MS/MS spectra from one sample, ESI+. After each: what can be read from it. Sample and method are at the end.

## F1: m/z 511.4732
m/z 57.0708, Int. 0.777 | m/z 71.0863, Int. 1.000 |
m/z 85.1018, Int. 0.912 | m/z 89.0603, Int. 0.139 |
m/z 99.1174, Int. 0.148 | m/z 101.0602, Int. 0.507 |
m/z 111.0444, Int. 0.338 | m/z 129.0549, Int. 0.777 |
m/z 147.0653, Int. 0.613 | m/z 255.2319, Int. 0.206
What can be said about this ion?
Ion formula C32H63O4+; adduct and structure open. Class: Fatty Acyls. Confidence 0.98. RT 233 s.
Peak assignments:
- 57.0708 C4H9+
- 71.0863 C5H11+
- 85.1018 C6H13+
- 99.1174 C7H15+
- 101.0602 C5H9O2+
- 111.0444 C6H7O2+
- 129.0549 C6H9O3+
- 147.0653 C6H11O4+
- 255.2319 C16H31O2+

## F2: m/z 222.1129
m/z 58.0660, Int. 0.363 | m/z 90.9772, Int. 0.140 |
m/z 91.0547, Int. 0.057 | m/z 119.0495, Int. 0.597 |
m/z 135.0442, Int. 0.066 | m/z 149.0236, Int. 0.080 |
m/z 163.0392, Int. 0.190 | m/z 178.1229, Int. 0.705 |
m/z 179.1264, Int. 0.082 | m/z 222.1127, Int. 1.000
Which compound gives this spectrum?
Ion formula C12H16NO3+; adduct and structure open. Confidence 1.00. RT 234 s.
Structure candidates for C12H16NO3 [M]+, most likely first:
- C[N+](C)(C)CC(=O)c1ccc(C(=O)O)cc1 (in silico) 0.09
- C[N+](C)(C)C(C(=O)O)C(=O)c1ccccc1 (in silico) 0.07
- something else 0.84
Peak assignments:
- 58.0660 C3H8N+
- 91.0547 C7H7+
- 119.0495 C8H7O+
- 135.0442 C8H7O2+ (loss of C4H9NO)
- 149.0236 C8H5O3+ (loss of C4H11N)
- 163.0392 C9H7O3+ (loss of C3H9N)
- 178.1229 C11H16NO+ (loss of CO2)
- 222.1127 C12H16NO3+ precursor

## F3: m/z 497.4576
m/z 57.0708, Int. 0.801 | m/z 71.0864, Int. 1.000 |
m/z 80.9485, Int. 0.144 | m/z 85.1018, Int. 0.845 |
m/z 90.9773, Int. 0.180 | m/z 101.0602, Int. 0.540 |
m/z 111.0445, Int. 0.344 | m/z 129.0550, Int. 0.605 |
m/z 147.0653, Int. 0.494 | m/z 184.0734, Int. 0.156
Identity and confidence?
Best formula C31H60O4 as [M+H]+; not identified further. RT 234 s.
Peak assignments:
- 57.0708 C4H9+
- 71.0864 C5H11+
- 85.1018 C6H13+
- 101.0602 C5H9O2+
- 111.0445 C6H7O2+
- 129.0550 C6H9O3+
- 147.0653 C6H11O4+

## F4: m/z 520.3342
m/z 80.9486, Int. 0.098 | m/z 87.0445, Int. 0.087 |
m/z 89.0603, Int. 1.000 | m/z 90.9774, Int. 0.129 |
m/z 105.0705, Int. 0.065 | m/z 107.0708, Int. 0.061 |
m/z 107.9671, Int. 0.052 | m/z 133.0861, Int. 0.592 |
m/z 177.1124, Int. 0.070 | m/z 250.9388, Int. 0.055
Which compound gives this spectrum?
undecaethylene glycol, OCCOCCOCCOCCOCCOCCOCCOCCOCCOCCOCCO or a close isomer (C22H46O12, [M+NH4]+). Class: Organooxygen compounds. Confidence 0.91. RT 240 s.
Structure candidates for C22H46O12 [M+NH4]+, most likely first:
- undecaethylene glycol, OCCOCCOCCOCCOCCOCCOCCOCCOCCOCCOCCO 0.41
- something else 0.59
Peak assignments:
- 87.0445 C4H7O2+
- 89.0603 C4H9O2+
- 105.0705 C8H9+
- 107.0708 C4H11O3+
- 133.0861 C6H13O3+
- 177.1124 C8H17O4+

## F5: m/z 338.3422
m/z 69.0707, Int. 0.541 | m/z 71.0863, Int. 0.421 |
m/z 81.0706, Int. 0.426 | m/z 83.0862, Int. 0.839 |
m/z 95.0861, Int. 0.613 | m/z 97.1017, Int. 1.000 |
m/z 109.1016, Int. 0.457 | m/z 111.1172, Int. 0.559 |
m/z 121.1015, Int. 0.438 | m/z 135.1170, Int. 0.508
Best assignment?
Ion formula C22H44NO+; adduct and structure open. Class: Fatty Acyls. Confidence 1.00. RT 241 s.
Peak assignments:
- 69.0707 C5H9+
- 71.0863 C5H11+
- 81.0706 C6H9+
- 83.0862 C6H11+
- 95.0861 C7H11+
- 97.1017 C7H13+
- 109.1016 C8H13+
- 111.1172 C8H15+
- 121.1015 C9H13+
- 135.1170 C10H15+

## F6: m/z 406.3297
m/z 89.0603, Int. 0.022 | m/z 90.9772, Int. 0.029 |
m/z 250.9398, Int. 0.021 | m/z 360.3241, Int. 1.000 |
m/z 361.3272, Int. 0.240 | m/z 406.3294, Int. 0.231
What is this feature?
Ion formula C23H45NNaO3+; adduct and structure open. Another ion of the same compound would help confirm this. Confidence 0.97. RT 242 s.
Peak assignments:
- 360.3241 C22H43NNaO+ (loss of CH2O2)
- 406.3294 C23H45NNaO3+ precursor

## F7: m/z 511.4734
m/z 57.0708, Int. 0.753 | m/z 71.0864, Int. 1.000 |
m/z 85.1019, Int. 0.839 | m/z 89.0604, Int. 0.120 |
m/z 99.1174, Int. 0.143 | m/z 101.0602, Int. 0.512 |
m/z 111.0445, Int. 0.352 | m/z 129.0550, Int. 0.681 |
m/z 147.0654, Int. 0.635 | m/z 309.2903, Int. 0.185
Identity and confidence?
Ion formula C32H63O4+; adduct and structure open. Confidence 0.92. RT 244 s.
Peak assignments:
- 57.0708 C4H9+
- 71.0864 C5H11+
- 85.1019 C6H13+
- 99.1174 C7H15+
- 101.0602 C5H9O2+
- 111.0445 C6H7O2+
- 129.0550 C6H9O3+
- 147.0654 C6H11O4+

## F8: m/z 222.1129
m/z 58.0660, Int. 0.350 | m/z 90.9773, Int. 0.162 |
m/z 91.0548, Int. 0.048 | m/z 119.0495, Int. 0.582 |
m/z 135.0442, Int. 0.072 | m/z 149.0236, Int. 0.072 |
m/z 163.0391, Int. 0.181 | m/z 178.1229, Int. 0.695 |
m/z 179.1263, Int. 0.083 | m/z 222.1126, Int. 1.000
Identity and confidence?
Ion formula C12H16NO3+; adduct and structure open. Confidence 1.00. RT 244 s.
Structure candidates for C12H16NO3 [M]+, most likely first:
- C[N+](C)(C)CC(=O)c1ccc(C(=O)O)cc1 (in silico) 0.09
- C[N+](C)(C)C(C(=O)O)C(=O)c1ccccc1 (in silico) 0.07
- something else 0.84
Peak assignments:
- 58.0660 C3H8N+
- 91.0548 C7H7+
- 119.0495 C8H7O+
- 135.0442 C8H7O2+ (loss of C4H9NO)
- 149.0236 C8H5O3+ (loss of C4H11N)
- 163.0391 C9H7O3+ (loss of C3H9N)
- 178.1229 C11H16NO+ (loss of CO2)
- 222.1126 C12H16NO3+ precursor

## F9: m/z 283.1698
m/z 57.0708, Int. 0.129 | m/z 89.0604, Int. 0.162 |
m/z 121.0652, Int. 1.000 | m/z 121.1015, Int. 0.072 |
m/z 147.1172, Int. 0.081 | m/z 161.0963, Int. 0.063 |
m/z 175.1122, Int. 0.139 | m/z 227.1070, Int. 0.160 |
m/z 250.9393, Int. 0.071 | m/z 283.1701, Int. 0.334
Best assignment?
Ion formula C19H23O2+; adduct and structure open. Confidence 0.98. RT 249 s.
Peak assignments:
- 57.0708 C4H9+
- 121.0652 C8H9O+
- 121.1015 C9H13+
- 147.1172 C11H15+
- 161.0963 C11H13O+
- 175.1122 C12H15O+
- 227.1070 C15H15O2+ (loss of C4H8)
- 283.1701 C19H23O2+ precursor

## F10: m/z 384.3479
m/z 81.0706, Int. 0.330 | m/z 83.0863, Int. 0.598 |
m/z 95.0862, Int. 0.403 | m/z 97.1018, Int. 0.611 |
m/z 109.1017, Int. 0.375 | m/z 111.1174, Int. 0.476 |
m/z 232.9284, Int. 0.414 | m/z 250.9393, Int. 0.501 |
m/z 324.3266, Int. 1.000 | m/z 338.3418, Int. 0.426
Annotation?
Ion formula C23H46NO3+; adduct and structure open. Confidence 0.99. RT 255 s.
Peak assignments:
- 81.0706 C6H9+
- 83.0863 C6H11+
- 95.0862 C7H11+
- 97.1018 C7H13+
- 109.1017 C8H13+
- 111.1174 C8H15+
- 324.3266 C21H42NO+ (loss of C2H4O2)
- 338.3418 C22H44NO+ (loss of CH2O2)

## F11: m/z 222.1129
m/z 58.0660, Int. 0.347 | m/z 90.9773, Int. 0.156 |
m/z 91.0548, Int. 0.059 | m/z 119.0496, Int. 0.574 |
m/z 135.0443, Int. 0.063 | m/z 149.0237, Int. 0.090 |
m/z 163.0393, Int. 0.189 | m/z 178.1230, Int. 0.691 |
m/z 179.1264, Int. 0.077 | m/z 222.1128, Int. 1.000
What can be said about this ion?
Ion formula C12H16NO3+; adduct and structure open. Confidence 1.00. RT 256 s.
Structure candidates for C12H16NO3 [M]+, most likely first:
- C[N+](C)(C)CC(=O)c1ccc(C(=O)O)cc1 (in silico) 0.09
- C[N+](C)(C)C(C(=O)O)C(=O)c1ccccc1 (in silico) 0.07
- something else 0.84
Peak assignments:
- 58.0660 C3H8N+
- 91.0548 C7H7+
- 119.0496 C8H7O+
- 135.0443 C8H7O2+ (loss of C4H9NO)
- 149.0237 C8H5O3+ (loss of C4H11N)
- 163.0393 C9H7O3+ (loss of C3H9N)
- 178.1230 C11H16NO+ (loss of CO2)
- 222.1128 C12H16NO3+ precursor

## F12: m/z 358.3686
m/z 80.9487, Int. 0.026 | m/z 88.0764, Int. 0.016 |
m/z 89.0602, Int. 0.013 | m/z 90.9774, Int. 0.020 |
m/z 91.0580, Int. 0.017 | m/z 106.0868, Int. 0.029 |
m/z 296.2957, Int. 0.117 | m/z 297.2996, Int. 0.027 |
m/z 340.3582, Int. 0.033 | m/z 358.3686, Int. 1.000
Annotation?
Ion formula C22H48NO2+; adduct and structure open. Confidence 1.00. RT 260 s.
Peak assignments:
- 296.2957 C19H38NO+ (loss of C3H10O)
- 340.3582 C22H46NO+ (loss of H2O)
- 358.3686 C22H48NO2+ precursor

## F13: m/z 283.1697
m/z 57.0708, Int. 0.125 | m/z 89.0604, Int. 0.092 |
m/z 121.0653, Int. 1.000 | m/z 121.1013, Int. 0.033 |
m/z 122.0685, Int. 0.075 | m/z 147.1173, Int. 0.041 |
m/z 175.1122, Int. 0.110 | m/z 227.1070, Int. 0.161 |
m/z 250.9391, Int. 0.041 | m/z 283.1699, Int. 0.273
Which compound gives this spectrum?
Ion formula C19H23O2+; adduct and structure open. Confidence 0.98. RT 260 s.
Peak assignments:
- 57.0708 C4H9+
- 121.0653 C8H9O+
- 147.1173 C11H15+
- 175.1122 C12H15O+
- 227.1070 C15H15O2+ (loss of C4H8)
- 283.1699 C19H23O2+ precursor

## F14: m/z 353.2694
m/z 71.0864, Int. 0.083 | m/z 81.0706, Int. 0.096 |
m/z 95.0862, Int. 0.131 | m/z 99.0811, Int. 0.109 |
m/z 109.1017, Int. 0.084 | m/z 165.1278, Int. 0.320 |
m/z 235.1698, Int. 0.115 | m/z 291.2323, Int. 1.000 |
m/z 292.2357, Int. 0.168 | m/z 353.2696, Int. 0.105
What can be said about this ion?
Ion C21H37O4+, likely [M+H]+ of C21H36O4; structure open. Class: Fatty Acyls. Confidence 0.98. RT 261 s.
Structure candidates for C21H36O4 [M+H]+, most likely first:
- CCCCCc1cc(C)c(CCCCCCCCC(=O)OCCO)o1 (in silico) 0.15
- CCCCc1oc(CCCCCCCCC(=O)OCCO)c(C)c1C (in silico) 0.03
- something else 0.82
Peak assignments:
- 71.0864 C5H11+
- 81.0706 C6H9+
- 95.0862 C7H11+
- 99.0811 C6H11O+
- 109.1017 C8H13+
- 165.1278 C11H17O+
- 235.1698 C15H23O2+
- 291.2323 C19H31O2+ (loss of C2H6O2)
- 353.2696 C21H37O4+ precursor

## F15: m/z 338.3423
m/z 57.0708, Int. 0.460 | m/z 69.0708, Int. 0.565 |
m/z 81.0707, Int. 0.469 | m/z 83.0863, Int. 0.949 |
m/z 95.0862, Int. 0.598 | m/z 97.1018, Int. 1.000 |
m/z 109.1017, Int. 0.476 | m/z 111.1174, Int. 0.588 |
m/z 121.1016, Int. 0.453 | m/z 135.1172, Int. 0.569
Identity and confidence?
Ion formula C22H44NO+; adduct and structure open. Class: Fatty Acyls. Confidence 0.98. RT 263 s.
Peak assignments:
- 57.0708 C4H9+
- 69.0708 C5H9+
- 81.0707 C6H9+
- 83.0863 C6H11+
- 95.0862 C7H11+
- 97.1018 C7H13+
- 109.1017 C8H13+
- 111.1174 C8H15+
- 121.1016 C9H13+
- 135.1172 C10H15+

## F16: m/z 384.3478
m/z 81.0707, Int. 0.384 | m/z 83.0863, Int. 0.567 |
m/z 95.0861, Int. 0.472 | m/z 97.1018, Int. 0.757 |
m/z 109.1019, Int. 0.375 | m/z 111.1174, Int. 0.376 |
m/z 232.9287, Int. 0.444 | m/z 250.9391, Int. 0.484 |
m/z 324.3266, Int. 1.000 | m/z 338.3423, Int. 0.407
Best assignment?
Ion formula C23H46NO3+; adduct and structure open. Confidence 0.99. RT 265 s.
Peak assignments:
- 81.0707 C6H9+
- 83.0863 C6H11+
- 95.0861 C7H11+
- 97.1018 C7H13+
- 109.1019 C8H13+
- 111.1174 C8H15+
- 324.3266 C21H42NO+ (loss of C2H4O2)
- 338.3423 C22H44NO+ (loss of CH2O2)

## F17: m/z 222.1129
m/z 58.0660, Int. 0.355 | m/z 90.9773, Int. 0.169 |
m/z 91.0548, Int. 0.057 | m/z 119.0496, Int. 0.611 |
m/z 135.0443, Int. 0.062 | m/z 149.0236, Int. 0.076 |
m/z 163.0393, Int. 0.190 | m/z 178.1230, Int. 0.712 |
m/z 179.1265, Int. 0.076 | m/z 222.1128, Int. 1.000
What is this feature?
Ion formula C12H16NO3+; adduct and structure open. Confidence 1.00. RT 266 s.
Structure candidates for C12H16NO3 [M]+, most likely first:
- C[N+](C)(C)CC(=O)c1ccc(C(=O)O)cc1 (in silico) 0.09
- C[N+](C)(C)C(C(=O)O)C(=O)c1ccccc1 (in silico) 0.07
- something else 0.84
Peak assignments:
- 58.0660 C3H8N+
- 91.0548 C7H7+
- 119.0496 C8H7O+
- 135.0443 C8H7O2+ (loss of C4H9NO)
- 149.0236 C8H5O3+ (loss of C4H11N)
- 163.0393 C9H7O3+ (loss of C3H9N)
- 178.1230 C11H16NO+ (loss of CO2)
- 222.1128 C12H16NO3+ precursor

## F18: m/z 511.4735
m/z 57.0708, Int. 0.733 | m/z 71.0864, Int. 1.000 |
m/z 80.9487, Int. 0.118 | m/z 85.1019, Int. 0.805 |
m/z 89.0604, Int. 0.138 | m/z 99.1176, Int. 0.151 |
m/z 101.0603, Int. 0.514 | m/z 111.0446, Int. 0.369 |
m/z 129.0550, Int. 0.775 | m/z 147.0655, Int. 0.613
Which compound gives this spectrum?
Ion formula C32H63O4+; adduct and structure open. Class: Fatty Acyls. Confidence 0.98. RT 267 s.
Peak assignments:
- 57.0708 C4H9+
- 71.0864 C5H11+
- 85.1019 C6H13+
- 99.1176 C7H15+
- 101.0603 C5H9O2+
- 111.0446 C6H7O2+
- 129.0550 C6H9O3+
- 147.0655 C6H11O4+

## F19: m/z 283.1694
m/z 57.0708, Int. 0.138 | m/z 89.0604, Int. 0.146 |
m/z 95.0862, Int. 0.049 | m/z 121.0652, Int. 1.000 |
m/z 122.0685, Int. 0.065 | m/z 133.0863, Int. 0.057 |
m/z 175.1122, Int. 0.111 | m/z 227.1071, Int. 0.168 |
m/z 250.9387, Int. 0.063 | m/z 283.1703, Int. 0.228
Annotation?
Ion formula C19H23O2+; adduct and structure open. Confidence 0.98. RT 272 s.
Peak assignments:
- 57.0708 C4H9+
- 95.0862 C7H11+
- 121.0652 C8H9O+
- 175.1122 C12H15O+
- 227.1071 C15H15O2+ (loss of C4H8)
- 283.1703 C19H23O2+ precursor

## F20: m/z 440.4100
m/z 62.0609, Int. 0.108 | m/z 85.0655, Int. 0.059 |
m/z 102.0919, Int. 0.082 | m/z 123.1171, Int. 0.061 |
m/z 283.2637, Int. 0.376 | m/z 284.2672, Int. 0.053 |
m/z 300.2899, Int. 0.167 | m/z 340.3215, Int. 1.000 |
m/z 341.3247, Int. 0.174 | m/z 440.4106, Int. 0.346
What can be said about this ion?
Ion C27H54NO3+, likely [M+H]+ of C27H53NO3; structure open. Class: Fatty Acyls. Confidence 0.97. RT 275 s.
Structure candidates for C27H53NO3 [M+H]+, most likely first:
- CCCCCCCCCCCCCCCC(=O)OCCN1C(C)(C)CC(O)CC1(C)C (in silico) 0.20
- something else 0.80
Peak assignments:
- 62.0609 C2H8NO+
- 85.0655 C5H9O+
- 102.0919 C5H12NO+
- 283.2637 C18H35O2+
- 300.2899 C18H38NO2+
- 340.3215 C21H42NO2+
- 440.4106 C27H54NO3+ precursor

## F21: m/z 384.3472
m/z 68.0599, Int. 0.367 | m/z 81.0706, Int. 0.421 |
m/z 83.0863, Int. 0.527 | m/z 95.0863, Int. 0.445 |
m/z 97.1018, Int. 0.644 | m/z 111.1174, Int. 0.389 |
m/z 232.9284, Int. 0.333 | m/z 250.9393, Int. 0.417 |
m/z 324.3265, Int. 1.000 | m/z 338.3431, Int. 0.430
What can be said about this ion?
Ion formula C23H46NO3+; adduct and structure open. Confidence 0.99. RT 276 s.
Peak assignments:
- 81.0706 C6H9+
- 83.0863 C6H11+
- 95.0863 C7H11+
- 97.1018 C7H13+
- 111.1174 C8H15+
- 324.3265 C21H42NO+ (loss of C2H4O2)
- 338.3431 C22H44NO+ (loss of CH2O2)

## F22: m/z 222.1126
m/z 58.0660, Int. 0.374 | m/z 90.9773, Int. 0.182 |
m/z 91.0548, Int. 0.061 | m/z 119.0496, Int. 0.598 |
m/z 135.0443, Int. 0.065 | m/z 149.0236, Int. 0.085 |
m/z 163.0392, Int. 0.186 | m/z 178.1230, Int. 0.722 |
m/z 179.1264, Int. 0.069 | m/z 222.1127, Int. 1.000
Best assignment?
Ion formula C12H16NO3+; adduct and structure open. Confidence 1.00. RT 278 s.
Structure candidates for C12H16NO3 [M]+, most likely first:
- C[N+](C)(C)CC(=O)c1ccc(C(=O)O)cc1 (in silico) 0.09
- C[N+](C)(C)C(C(=O)O)C(=O)c1ccccc1 (in silico) 0.07
- something else 0.84
Peak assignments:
- 58.0660 C3H8N+
- 91.0548 C7H7+
- 119.0496 C8H7O+
- 135.0443 C8H7O2+ (loss of C4H9NO)
- 149.0236 C8H5O3+ (loss of C4H11N)
- 163.0392 C9H7O3+ (loss of C3H9N)
- 178.1230 C11H16NO+ (loss of CO2)
- 222.1127 C12H16NO3+ precursor

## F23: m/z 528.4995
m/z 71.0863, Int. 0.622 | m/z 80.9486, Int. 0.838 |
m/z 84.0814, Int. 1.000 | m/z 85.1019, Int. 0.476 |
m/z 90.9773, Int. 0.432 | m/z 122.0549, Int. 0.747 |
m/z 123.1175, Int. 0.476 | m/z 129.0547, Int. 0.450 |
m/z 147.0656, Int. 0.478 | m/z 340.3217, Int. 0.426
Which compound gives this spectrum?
Ion formula C32H66NO4+; adduct and structure open. Another ion of the same compound would help confirm this. Confidence 0.91. RT 284 s.
Peak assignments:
- 71.0863 C5H11+
- 85.1019 C6H13+
- 129.0547 C6H9O3+
- 147.0656 C6H11O4+
- 340.3217 C21H42NO2+

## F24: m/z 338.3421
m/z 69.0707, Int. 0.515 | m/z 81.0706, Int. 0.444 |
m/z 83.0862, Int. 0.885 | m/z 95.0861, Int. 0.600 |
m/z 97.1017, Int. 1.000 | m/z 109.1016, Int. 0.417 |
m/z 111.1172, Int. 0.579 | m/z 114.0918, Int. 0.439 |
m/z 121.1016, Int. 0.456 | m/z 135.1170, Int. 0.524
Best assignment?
Ion formula C22H44NO+; adduct and structure open. Class: Fatty Acyls. Confidence 0.99. RT 285 s.
Peak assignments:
- 69.0707 C5H9+
- 81.0706 C6H9+
- 83.0862 C6H11+
- 95.0861 C7H11+
- 97.1017 C7H13+
- 109.1016 C8H13+
- 111.1172 C8H15+
- 114.0918 C6H12NO+
- 121.1016 C9H13+
- 135.1170 C10H15+

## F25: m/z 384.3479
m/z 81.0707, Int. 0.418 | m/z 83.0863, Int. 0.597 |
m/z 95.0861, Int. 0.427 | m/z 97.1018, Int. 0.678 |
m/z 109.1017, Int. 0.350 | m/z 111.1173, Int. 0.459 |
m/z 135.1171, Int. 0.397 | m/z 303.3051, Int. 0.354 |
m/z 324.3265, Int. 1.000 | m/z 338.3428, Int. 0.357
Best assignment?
Ion formula C23H46NO3+; adduct and structure open. Confidence 0.99. RT 288 s.
Peak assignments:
- 81.0707 C6H9+
- 83.0863 C6H11+
- 95.0861 C7H11+
- 97.1018 C7H13+
- 109.1017 C8H13+
- 111.1173 C8H15+
- 135.1171 C10H15+
- 303.3051 C22H39+ (loss of CH7NO3)
- 324.3265 C21H42NO+ (loss of C2H4O2)
- 338.3428 C22H44NO+ (loss of CH2O2)

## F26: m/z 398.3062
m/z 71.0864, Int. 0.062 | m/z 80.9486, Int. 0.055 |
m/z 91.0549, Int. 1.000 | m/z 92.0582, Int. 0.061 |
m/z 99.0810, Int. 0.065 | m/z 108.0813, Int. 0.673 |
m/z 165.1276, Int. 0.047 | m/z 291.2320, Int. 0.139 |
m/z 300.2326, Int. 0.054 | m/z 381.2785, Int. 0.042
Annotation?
Level 3: related to FA 18:2 amide of benzylamine, with +CO (+27.9949 Da). (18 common, 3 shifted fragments) That gives C26H39NO2 ([M+H]+). The scaffold is a hypothesis. RT 288 s.
Peak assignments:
- 91.0549 C7H7+
- 108.0813 C7H10N+
- 165.1276 C11H17O+
- 291.2320 C19H31O2+
- 300.2326 C20H30NO+ (loss of C6H10O)

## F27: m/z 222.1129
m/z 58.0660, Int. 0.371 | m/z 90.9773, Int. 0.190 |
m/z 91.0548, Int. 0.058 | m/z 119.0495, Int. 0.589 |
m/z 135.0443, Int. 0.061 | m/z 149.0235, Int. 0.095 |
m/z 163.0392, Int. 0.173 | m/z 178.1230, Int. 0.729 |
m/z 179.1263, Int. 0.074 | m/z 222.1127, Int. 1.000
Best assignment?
Ion formula C12H16NO3+; adduct and structure open. Confidence 1.00. RT 289 s.
Structure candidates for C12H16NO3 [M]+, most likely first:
- C[N+](C)(C)CC(=O)c1ccc(C(=O)O)cc1 (in silico) 0.09
- C[N+](C)(C)C(C(=O)O)C(=O)c1ccccc1 (in silico) 0.07
- something else 0.84
Peak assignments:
- 58.0660 C3H8N+
- 91.0548 C7H7+
- 119.0495 C8H7O+
- 135.0443 C8H7O2+ (loss of C4H9NO)
- 149.0235 C8H5O3+ (loss of C4H11N)
- 163.0392 C9H7O3+ (loss of C3H9N)
- 178.1230 C11H16NO+ (loss of CO2)
- 222.1127 C12H16NO3+ precursor

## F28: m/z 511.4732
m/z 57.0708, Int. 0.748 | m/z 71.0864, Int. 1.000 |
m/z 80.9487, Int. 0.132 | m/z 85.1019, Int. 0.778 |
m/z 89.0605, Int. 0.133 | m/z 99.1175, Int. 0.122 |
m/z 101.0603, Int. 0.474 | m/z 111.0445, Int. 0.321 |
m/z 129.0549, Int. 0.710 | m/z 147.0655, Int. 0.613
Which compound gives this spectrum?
Ion formula C32H63O4+; adduct and structure open. Class: Fatty Acyls. Confidence 0.98. RT 290 s.
Peak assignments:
- 57.0708 C4H9+
- 71.0864 C5H11+
- 85.1019 C6H13+
- 99.1175 C7H15+
- 101.0603 C5H9O2+
- 111.0445 C6H7O2+
- 129.0549 C6H9O3+
- 147.0655 C6H11O4+

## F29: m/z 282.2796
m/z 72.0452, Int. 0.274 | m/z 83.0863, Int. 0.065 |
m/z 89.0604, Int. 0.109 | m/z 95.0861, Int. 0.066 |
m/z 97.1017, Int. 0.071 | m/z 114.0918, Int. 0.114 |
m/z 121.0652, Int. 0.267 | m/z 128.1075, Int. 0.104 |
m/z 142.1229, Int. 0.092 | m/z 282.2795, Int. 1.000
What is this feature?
Ion formula C18H36NO+; adduct and structure open. Confidence 0.92. RT 294 s.
Peak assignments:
- 72.0452 C3H6NO+
- 83.0863 C6H11+
- 95.0861 C7H11+
- 97.1017 C7H13+
- 114.0918 C6H12NO+
- 128.1075 C7H14NO+
- 142.1229 C8H16NO+
- 282.2795 C18H36NO+ precursor

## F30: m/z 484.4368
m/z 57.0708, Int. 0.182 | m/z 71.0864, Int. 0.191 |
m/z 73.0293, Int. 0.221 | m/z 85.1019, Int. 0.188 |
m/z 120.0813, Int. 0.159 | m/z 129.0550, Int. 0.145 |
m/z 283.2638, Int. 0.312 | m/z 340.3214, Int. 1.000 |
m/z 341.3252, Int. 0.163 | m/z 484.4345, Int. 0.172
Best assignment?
Ion formula probably C29H58NO4+. Confidence 0.59. RT 296 s.
Peak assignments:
- 57.0708 C4H9+
- 71.0864 C5H11+
- 73.0293 C3H5O2+
- 85.1019 C6H13+
- 120.0813 C8H10N+
- 129.0550 C6H9O3+
- 283.2638 C18H35O2+
- 340.3214 C21H42NO2+
- 484.4345 C29H58NO4+ precursor

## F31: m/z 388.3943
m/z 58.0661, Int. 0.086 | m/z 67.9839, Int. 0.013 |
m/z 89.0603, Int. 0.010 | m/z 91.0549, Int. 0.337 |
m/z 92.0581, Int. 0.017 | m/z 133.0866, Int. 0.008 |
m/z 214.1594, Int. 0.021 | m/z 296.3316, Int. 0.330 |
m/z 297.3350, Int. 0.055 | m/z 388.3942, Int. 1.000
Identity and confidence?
N-Benzyldimethylstearyl ammonium, CCCCCCCCCCCCCCCCCC[N+](C)(C)Cc1ccccc1 or a close isomer (C27H50N, [M]+). Class: Benzene and substituted derivatives. Confidence 0.96. RT 296 s.
Structure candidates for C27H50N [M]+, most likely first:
- N-Benzyldimethylstearyl ammonium, CCCCCCCCCCCCCCCCCC[N+](C)(C)Cc1ccccc1 0.96
- something else 0.04
Peak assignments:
- 58.0661 C3H8N+
- 91.0549 C7H7+
- 296.3316 C20H42N+ (loss of C7H8)
- 388.3942 C27H50N+ precursor

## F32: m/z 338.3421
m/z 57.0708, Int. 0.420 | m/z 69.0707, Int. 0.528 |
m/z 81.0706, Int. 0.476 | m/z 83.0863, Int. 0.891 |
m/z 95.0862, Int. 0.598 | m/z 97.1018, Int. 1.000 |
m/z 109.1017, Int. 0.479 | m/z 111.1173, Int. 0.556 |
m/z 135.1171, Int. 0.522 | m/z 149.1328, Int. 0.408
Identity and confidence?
[M+H]+ of FA 22:1 amide, C22H43NO; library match, given at the level the spectrum supports. Class: fatty acid amide. RT 297 s.
Peak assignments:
- 57.0708 C4H9+
- 69.0707 C5H9+
- 81.0706 C6H9+
- 83.0863 C6H11+
- 95.0862 C7H11+
- 97.1018 C7H13+
- 109.1017 C8H13+
- 111.1173 C8H15+
- 135.1171 C10H15+
- 149.1328 C11H17+

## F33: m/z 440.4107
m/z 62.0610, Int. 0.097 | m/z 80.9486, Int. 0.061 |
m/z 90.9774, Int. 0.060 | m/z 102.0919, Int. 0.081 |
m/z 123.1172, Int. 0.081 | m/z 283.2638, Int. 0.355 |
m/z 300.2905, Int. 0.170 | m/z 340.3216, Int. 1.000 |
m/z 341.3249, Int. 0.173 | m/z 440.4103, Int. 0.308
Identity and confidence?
Ion C27H54NO3+, likely [M+H]+ of C27H53NO3; structure open. Class: Fatty Acyls. Confidence 0.95. RT 298 s.
Structure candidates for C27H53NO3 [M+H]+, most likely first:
- CCCCCCCCCCCCCCCC(=O)OCCN1C(C)(C)CC(O)CC1(C)C (in silico) 0.20
- something else 0.80
Peak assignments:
- 62.0610 C2H8NO+
- 102.0919 C5H12NO+
- 283.2638 C18H35O2+
- 300.2905 C18H38NO2+
- 340.3216 C21H42NO2+
- 440.4103 C27H54NO3+ precursor

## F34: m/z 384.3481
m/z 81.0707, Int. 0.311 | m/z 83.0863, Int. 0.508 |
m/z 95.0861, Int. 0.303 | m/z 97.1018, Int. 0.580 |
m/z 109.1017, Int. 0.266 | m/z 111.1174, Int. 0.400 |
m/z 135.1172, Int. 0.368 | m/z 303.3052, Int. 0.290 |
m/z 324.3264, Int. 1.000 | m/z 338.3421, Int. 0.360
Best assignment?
Ion formula C23H46NO3+; adduct and structure open. Confidence 0.99. RT 299 s.
Peak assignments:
- 81.0707 C6H9+
- 83.0863 C6H11+
- 95.0861 C7H11+
- 97.1018 C7H13+
- 109.1017 C8H13+
- 111.1174 C8H15+
- 135.1172 C10H15+
- 303.3052 C22H39+ (loss of CH7NO3)
- 324.3264 C21H42NO+ (loss of C2H4O2)
- 338.3421 C22H44NO+ (loss of CH2O2)

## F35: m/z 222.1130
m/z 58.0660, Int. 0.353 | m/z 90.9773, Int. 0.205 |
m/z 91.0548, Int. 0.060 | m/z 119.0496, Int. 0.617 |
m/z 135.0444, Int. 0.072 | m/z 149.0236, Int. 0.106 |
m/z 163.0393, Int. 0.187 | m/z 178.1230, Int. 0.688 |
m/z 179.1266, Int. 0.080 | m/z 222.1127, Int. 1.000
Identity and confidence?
Ion formula C12H16NO3+; adduct and structure open. Confidence 1.00. RT 301 s.
Structure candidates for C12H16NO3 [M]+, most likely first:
- C[N+](C)(C)CC(=O)c1ccc(C(=O)O)cc1 (in silico) 0.09
- C[N+](C)(C)C(C(=O)O)C(=O)c1ccccc1 (in silico) 0.07
- something else 0.84
Peak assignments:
- 58.0660 C3H8N+
- 91.0548 C7H7+
- 119.0496 C8H7O+
- 135.0444 C8H7O2+ (loss of C4H9NO)
- 149.0236 C8H5O3+ (loss of C4H11N)
- 163.0393 C9H7O3+ (loss of C3H9N)
- 178.1230 C11H16NO+ (loss of CO2)
- 222.1127 C12H16NO3+ precursor

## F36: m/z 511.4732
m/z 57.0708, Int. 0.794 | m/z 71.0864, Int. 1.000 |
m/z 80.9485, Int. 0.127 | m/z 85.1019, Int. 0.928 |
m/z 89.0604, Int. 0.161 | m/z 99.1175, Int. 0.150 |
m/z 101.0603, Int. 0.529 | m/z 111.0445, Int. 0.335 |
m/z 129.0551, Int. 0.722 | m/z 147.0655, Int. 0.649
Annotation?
Ion formula C32H63O4+; adduct and structure open. Class: Fatty Acyls. Confidence 0.98. RT 301 s.
Peak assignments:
- 57.0708 C4H9+
- 71.0864 C5H11+
- 85.1019 C6H13+
- 99.1175 C7H15+
- 101.0603 C5H9O2+
- 111.0445 C6H7O2+
- 129.0551 C6H9O3+
- 147.0655 C6H11O4+

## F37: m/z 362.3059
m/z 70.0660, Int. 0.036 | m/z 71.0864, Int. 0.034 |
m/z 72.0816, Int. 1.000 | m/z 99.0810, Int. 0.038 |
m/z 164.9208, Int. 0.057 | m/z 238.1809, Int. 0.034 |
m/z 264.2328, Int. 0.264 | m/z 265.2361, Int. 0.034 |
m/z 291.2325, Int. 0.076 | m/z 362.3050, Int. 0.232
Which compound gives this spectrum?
Ion formula C23H40NO2+; adduct and structure open. Class: Pyrrolidines. Confidence 0.99. RT 304 s.
Peak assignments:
- 72.0816 C4H10N+
- 264.2328 C17H30NO+ (loss of C6H10O)
- 291.2325 C19H31O2+ (loss of C4H9N)
- 362.3050 C23H40NO2+ precursor

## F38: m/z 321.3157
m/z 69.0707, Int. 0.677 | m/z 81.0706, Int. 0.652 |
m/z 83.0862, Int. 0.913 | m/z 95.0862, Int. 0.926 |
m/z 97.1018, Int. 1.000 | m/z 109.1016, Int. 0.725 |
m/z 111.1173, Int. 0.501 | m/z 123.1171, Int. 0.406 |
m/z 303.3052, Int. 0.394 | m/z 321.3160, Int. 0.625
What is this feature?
Level 4: C22H41O+. RT 305 s.
Peak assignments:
- 69.0707 C5H9+
- 81.0706 C6H9+
- 83.0862 C6H11+
- 95.0862 C7H11+
- 97.1018 C7H13+
- 109.1016 C8H13+
- 111.1173 C8H15+
- 303.3052 C22H39+ (loss of H2O)
- 321.3160 C22H41O+ precursor

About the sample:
Species: Mus musculus
MS platform: Q Exactive Plus
Study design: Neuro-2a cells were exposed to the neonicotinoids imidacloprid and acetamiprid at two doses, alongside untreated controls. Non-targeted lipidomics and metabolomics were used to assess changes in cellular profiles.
Material: cells
Treatment: imidacloprid
Strain: Neuro-2a
Study: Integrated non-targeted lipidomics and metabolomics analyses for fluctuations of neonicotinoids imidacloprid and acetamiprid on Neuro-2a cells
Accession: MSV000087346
